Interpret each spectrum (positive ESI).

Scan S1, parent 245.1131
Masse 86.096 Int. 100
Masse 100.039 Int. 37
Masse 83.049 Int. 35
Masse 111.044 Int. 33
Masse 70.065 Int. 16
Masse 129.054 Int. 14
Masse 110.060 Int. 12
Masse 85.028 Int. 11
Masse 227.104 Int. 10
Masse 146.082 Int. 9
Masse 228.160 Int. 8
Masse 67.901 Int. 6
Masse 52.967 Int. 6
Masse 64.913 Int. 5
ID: Peaks explained: 100.039 C4H6NO2+, 86.096 C5H12N+, 83.049 C5H7O+. Best ion formula, uncertain: C10H17N2O5+. Estimated probability 0.55. tR 2.1 min.

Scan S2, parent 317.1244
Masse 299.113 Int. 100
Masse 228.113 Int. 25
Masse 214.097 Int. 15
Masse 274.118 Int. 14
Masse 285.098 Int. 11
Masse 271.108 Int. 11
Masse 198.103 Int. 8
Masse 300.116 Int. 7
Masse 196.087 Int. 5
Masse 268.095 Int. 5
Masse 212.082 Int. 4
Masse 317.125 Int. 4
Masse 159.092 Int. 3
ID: Likely formula C15H16N4O4 ([M+H]+, ion C15H17N4O4+). Likely class: Pteridines and derivatives. Estimated probability 0.96. tR 3.0 min.

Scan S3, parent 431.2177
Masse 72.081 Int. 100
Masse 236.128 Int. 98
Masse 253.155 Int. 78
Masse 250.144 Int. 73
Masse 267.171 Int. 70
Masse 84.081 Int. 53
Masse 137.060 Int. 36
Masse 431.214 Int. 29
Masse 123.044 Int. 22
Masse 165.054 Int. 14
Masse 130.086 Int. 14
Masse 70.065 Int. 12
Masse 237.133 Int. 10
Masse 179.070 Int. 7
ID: Likely formula C23H30N2O6 ([M+H]+, ion C23H31N2O6+). Estimated probability 0.99. tR 3.1 min.
Ranked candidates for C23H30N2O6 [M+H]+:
COc1cc(CCC(=O)NCCCCNC(=O)CCc2ccc(O)c(O)c2)ccc1O (in silico) 20%
COc1ccc(CCC(=O)NCCCCNC(=O)CCc2ccc(O)c(O)c2)cc1O (in silico) 3%
something else 77%

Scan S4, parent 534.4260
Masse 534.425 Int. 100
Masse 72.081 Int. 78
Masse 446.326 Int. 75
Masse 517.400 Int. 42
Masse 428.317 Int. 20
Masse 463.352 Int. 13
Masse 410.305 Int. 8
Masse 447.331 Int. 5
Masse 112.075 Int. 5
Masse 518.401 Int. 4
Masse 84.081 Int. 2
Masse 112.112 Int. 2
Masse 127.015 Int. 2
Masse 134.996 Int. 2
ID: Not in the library, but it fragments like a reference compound (CC(CCC(=O)NCCCNCCCCN)C1CCC2C3C(O)CC4CC(O)CCC4(C)C3CCC12C) offset by +13.9793 = +O -H2. Formula C31H55N3O4, [M+H]+. Likely change: CH2 oxidized to a carbonyl. The scaffold is a hypothesis. tR 3.5 min.

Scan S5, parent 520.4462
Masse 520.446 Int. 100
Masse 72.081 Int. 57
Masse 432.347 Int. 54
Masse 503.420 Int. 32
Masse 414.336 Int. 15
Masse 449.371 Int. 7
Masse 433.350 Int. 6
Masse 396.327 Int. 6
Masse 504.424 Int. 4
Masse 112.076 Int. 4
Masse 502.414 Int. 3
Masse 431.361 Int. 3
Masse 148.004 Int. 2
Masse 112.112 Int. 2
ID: Likely formula C31H57N3O3 ([M+H]+, ion C31H58N3O3+). Estimated probability 0.98. tR 3.7 min.
Ranked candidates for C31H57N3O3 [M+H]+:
CC(CCC(=O)NCCCNCCCCN)C1CCC2C3CC(O)C4CC(O)CCC4(C)C3CCC12C (in silico) 13%
CC(CCC(=O)NCCCCNCCCN)C1CCC2C3CCC4CC(O)CCC4(C)C3CC(O)C12C (in silico) 6%
CC(CCC(=O)NCCCNCCCCN)C1CCC2C3C(O)CC4CC(O)CCC4(C)C3CCC12C (in silico) 3%
something else 78%

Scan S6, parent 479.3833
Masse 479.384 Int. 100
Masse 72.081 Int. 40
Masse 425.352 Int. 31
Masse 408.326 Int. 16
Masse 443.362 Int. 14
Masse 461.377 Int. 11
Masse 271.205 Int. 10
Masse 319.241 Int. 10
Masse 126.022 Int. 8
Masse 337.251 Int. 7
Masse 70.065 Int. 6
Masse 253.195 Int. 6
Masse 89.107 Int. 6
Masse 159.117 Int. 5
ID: Neutral losses: H4O2 (two waters) to 443.362. Level 3: C28H50N2O4 | [M+H]+ | Putrescine-CA or isomer | CC(CCC(=O)NCCCCN)C1CCC2C3C(O)CC4CC(O)CCC4(C)C3CC(O)C12C. tR 3.9 min.

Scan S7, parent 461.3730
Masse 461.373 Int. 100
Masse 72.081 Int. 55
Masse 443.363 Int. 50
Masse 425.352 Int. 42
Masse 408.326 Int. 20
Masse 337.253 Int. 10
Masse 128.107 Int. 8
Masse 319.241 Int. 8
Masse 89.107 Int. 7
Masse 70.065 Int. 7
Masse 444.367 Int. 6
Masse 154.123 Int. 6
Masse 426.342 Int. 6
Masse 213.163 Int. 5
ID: Ion formula C28H49N2O3+; adduct and structure open. Estimated probability 1.00. tR 3.9 min.

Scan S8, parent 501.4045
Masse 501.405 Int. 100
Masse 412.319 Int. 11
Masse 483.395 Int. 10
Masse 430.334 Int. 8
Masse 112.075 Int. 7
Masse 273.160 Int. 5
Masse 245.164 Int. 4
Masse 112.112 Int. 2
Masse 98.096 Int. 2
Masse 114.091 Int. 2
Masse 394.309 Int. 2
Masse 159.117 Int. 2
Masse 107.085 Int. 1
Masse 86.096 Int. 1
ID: Best ion formula, uncertain: C31H53N2O3+. Estimated probability 0.67. tR 4.0 min.

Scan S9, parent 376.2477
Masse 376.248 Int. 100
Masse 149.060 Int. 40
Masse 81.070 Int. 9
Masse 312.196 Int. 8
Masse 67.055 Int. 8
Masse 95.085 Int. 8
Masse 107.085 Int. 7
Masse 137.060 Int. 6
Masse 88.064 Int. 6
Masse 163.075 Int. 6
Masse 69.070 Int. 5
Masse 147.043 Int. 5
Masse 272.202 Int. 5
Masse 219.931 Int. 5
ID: Peaks explained: 149.060 C9H9O2+, 81.070 C6H9+. Ion formula C22H34NO4+; adduct and structure open. Estimated probability 0.97. tR 4.1 min.

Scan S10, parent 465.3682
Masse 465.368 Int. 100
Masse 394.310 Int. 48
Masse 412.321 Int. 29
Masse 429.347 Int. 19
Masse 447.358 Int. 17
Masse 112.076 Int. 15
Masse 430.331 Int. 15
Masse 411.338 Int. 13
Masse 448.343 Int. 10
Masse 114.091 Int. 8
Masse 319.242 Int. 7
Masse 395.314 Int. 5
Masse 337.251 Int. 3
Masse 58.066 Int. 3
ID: Formula C27H48N2O4, ion [M+H]+. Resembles 1,3-diaminopropane-CA (CC(CCC(=O)NCCCN)C1CCC2C3C(O)CC4CC(O)CCC4(C)C3CC(O)C12C) but not peak for peak; possibly an isomer. tR 4.1 min.

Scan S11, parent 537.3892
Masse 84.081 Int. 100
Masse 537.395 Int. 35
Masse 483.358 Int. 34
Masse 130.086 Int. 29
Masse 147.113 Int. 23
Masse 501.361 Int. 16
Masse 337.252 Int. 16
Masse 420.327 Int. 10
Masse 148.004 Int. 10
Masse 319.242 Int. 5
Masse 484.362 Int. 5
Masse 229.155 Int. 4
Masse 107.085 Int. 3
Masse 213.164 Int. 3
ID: Neutral formula C30H52N2O6 ([M+H]+); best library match Lys-CA, SMILES CC(CCC(=O)NC(CCCCN)C(=O)O)C1CCC2C3C(O)CC4CC(O)CCC4(C)C3CC(O)C12C. Ambiguous: Lys-bMCA (CC(CCC(=O)NC(CCCCN)C(=O)O)C1CCC2C3C(O)C(O)C4CC(O)CCC4(C)C3CCC12C) fits too. tR 4.1 min.

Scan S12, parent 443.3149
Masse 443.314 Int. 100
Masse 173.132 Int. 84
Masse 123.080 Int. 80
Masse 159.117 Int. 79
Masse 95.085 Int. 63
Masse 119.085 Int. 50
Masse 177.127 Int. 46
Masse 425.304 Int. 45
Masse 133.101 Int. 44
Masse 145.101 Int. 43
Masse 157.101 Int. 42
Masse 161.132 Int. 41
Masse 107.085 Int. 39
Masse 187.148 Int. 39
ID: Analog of 9-acetyl-17-hydroxy-10,14-dimethyl-20-oxahexacyclo[11.9.0.0<2,10>.0<4,9>.0<14, 19>.0<19,21>]docosane (CC(=O)C12CCCCC1CC1C3CC4OC45CC(O)CCC5(C)C3CCC12C); mass difference +56.0262, +C3H4O. That gives C28H42O4 ([M+H]+). The formula is firmer than the structure. tR 4.2 min.

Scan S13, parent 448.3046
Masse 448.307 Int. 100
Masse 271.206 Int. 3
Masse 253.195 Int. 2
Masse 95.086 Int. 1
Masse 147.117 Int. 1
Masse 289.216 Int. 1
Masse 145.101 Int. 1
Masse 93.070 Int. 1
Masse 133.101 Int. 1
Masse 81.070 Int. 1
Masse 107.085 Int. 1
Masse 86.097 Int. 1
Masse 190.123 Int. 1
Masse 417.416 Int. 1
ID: Ion formula C26H42NO5+; adduct and structure open. Estimated probability 0.98. tR 4.4 min.

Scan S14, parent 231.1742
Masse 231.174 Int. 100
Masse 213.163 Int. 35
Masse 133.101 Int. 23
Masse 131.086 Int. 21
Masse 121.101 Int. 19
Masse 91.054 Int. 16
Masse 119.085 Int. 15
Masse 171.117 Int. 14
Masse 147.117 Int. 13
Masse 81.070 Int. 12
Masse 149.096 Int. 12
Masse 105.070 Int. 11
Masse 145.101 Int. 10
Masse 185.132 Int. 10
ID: Fragment formulas: 213.163 C16H21+, 133.101 C10H13+, 131.086 C10H11+, 121.101 C9H13+. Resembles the [M+H-H2O]+ spectrum of FA 18:3 (m/z 261.2213); the precursor differs by -C2H6. Ion formula C16H23O+. The link is tentative. tR 4.5 min.

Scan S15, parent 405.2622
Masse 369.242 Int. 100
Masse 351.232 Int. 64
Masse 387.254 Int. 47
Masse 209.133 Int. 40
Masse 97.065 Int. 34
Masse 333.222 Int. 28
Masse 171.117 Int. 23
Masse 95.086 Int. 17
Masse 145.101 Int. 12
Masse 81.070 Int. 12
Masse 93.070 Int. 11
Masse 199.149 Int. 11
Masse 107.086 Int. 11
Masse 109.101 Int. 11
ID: Likely formula C24H36O5 ([M+H]+, ion C24H37O5+). Estimated probability 0.83. tR 4.5 min.
Ranked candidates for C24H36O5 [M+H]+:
12alpha-hydroxy-3,7-diketocholanic acid, CC(CCC(=O)O)C1CCC2C3C(=O)CC4CC(=O)CCC4(C)C3CC(O)C12C 15%
3alpha,12alpha-Dihydroxy-6-oxo-5beta-chol-7-en-24-oic Acid, CC(CCC(=O)O)C1CCC2C3=CC(=O)C4CC(O)CCC4(C)C3CC(O)C21C 9%
6,7-diketolithocholic acid, CC(CCC(=O)O)C1CCC2C3C(=O)C(=O)C4CC(O)CCC4(C)C3CCC12C 4%
3alpha-Hydroxy-1,7-dioxo-5beta-cholan-24-oic Acid, CC(CCC(=O)O)C1CCC2C3C(=O)CC4CC(O)CC(=O)C4(C)C3CCC12C 4%
2beta,3beta-Dihydroxy-6-oxo-5alpha-chol-7-en-24-oic acid, CC(CCC(=O)O)C1CCC2C3=CC(=O)C4CC(O)C(O)CC4(C)C3CCC21C 3%
something else 65%

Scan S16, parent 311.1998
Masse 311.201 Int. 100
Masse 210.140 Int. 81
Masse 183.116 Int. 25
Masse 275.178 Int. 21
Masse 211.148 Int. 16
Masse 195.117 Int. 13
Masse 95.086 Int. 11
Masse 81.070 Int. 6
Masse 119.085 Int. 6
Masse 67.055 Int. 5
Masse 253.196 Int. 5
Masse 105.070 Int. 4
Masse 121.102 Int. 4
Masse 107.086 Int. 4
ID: Peaks explained: 211.148 C16H19+, 195.117 C15H15+, 183.116 C14H15+, 119.085 C9H11+, 95.086 C7H11+, 81.070 C6H9+. Best ion formula, uncertain: C21H27O2+. Estimated probability 0.77. tR 4.6 min.

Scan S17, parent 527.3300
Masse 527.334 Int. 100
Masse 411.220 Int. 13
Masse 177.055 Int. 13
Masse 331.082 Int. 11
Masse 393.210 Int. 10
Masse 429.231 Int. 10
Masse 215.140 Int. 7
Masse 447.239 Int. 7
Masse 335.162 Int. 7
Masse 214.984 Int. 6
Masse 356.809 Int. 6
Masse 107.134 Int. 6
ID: Not annotated. tR 4.7 min.

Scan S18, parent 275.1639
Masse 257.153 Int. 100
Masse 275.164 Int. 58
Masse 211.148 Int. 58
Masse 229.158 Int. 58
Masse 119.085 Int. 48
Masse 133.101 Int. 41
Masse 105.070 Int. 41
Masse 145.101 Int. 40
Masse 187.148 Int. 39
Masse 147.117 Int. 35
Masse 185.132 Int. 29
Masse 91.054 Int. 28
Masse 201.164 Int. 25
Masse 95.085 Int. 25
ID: Fragment formulas: 257.153 C17H21O2+, 229.158 C16H21O+, 211.148 C16H19+. Ion formula C17H23O3+; adduct and structure open. Estimated probability 0.99. tR 5.0 min.

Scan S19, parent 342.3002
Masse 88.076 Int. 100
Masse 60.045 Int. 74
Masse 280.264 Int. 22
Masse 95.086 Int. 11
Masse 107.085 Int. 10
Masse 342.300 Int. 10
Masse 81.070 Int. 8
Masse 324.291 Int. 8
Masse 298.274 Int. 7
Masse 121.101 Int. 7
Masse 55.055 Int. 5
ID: Fragment formulas: 280.264 C18H34NO+, 88.076 C4H10NO+, 60.045 C2H6NO+. Best ion formula, uncertain: C20H40NO3+. Estimated probability 0.81. tR 6.0 min.

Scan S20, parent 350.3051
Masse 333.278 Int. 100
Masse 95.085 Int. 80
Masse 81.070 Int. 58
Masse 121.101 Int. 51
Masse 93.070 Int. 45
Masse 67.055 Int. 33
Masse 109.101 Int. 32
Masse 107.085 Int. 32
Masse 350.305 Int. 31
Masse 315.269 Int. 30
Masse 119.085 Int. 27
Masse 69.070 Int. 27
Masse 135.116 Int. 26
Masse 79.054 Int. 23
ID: Ion formula C22H40NO2+; adduct and structure open. Estimated probability 1.00. tR 6.0 min.

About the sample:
Source: Mus musculus
Acquired on: Q Exactive
This injection: sleep: ad libitum; strain: C57BL/6N; time: pre sleep deprivation; method: C18 reverse phase, positive mode, Q Exactive; extract: methanol-water (1:1); material: stool; latitude and longitude as deposited: 42.06 N, 87.67 W; treatment: MV
Dataset: ONR Primary - Stool
